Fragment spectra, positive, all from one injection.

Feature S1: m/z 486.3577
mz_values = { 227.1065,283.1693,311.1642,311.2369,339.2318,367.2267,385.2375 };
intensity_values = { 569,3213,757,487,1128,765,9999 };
annotation = ["C15H15O2+","C19H23O2+","","C22H31O+","C23H31O2+","","C24H33O4+"]
Call: Ion formula probably C30H48NO4+. It comes off at 880 s.

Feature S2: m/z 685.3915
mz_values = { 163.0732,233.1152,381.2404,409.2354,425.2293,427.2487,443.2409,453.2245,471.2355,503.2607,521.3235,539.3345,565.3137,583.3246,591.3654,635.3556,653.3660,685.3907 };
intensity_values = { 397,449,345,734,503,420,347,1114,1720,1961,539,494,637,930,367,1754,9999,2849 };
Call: Unassigned. It comes off at 882 s.

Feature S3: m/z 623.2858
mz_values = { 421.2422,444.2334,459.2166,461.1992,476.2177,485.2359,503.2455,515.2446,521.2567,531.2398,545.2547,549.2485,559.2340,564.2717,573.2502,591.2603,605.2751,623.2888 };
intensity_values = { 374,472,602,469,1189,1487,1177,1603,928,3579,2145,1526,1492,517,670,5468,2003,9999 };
annotation = ["","C32H30NO+","C29H31O5+","C29H25N4O2+","C27H30N3O5+","","","","C32H33N4O3+","C33H31N4O3+ (loss of C3H8O3)","C34H33N4O3+ (loss of C2H6O3)","","C34H31N4O4+ (loss of C2H8O2)","","C35H33N4O4+ (loss of CH6O2)","C35H35N4O5+ (loss of CH4O)","","precursor"]
Call: Likely formula C36H38N4O6 ([M+H]+, ion C36H39N4O6+). Likely class: Tetrapyrroles and derivatives. It comes off at 883 s.

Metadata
Organism listed for the study: Streptomyces
Acquired on: Q Exactive
Study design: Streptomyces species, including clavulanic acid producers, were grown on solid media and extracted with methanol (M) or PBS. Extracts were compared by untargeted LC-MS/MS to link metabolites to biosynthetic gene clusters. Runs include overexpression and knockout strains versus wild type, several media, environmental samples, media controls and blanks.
Extract: methanol
Study: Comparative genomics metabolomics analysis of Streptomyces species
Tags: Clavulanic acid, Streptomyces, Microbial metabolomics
